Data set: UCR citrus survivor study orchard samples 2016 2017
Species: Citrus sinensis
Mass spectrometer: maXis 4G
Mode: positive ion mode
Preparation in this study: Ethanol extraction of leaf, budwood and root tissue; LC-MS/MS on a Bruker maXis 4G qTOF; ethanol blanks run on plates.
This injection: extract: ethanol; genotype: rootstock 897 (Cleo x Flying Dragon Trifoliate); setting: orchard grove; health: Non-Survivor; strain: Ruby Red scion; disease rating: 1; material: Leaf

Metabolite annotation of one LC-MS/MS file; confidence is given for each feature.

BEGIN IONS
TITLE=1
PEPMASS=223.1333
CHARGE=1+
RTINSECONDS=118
79.054 7 C6H7+
81.071 23 C6H9+
85.029 13 C4H5O2+
107.085 5
109.103 8 C8H13+
113.025 11 C5H5O3+
119.086 14 C9H11+
121.064 12 C8H9O+
121.104 12
123.043 11 C7H7O2+
135.082 6
137.060 9 C8H9O2+ loss of C5H10O
137.098 8
145.065 9 C10H9O+ loss of C3H10O2
145.099 7
147.082 7
149.061 100 C9H9O2+ loss of C4H10O
150.060 10
159.117 32 C12H15+ loss of CH2O2 + H2O
161.103 6
163.114 12
164.116 5
167.070 74 C9H11O3+ loss of C4H8
168.072 7
187.114 14
205.123 61 C13H17O2+ loss of H2O
206.126 7
223.132 65 C13H19O3+ precursor
END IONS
The ion is C13H19O3+. Estimated probability 1.00.

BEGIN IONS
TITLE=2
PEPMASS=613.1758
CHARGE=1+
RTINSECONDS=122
151.015 9
151.039 96 C8H7O3+
152.048 6
165.020 13 C8H5O4+
193.051 19 C10H9O4+
195.028 20 C9H7O5+
205.049 14 C11H9O4+
219.029 26 C11H7O5+
220.036 7
249.040 12 C12H9O6+
261.040 13 C13H9O6+
297.061 29 C13H13O8+
313.070 11 C17H13O6+
319.081 6 C16H15O7+
343.081 37 C18H15O7+
344.085 13
361.093 30 C18H17O8+
367.083 6
385.095 7 C20H17O8+
427.098 7
445.109 18
446.107 7
463.125 100 C22H23O11+
464.127 26
481.134 65 C22H25O12+
482.138 21
483.154 7 C22H27O12+
595.166 21 C27H31O15+ loss of H2O
END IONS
C27H33O16+; most likely C27H32O16 as [M+H]+. No structure assigned. Estimated probability 0.97.

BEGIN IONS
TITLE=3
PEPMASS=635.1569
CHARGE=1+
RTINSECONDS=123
115.040 9 C5H7O3+
153.054 7 C6H10NaO3+
192.066 6
198.071 6
201.058 6
207.066 9 C11H11O4+
247.022 10 C10H8NaO6+
309.082 7
311.069 17
335.073 7
337.077 7
375.149 7
383.082 8
443.113 11
455.169 8
470.193 6
503.111 14
504.124 6 C22H25NaO12+•
515.109 10
531.120 8
545.045 7
568.768 7
600.163 7
604.032 6
610.148 8
617.044 6
625.208 8
635.159 100 C27H32NaO16+ precursor
END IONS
C27H32NaO16+; most likely C27H32O16 as [M+Na]+. No structure assigned. Another ion of the same compound would help confirm this. Estimated probability 0.91.
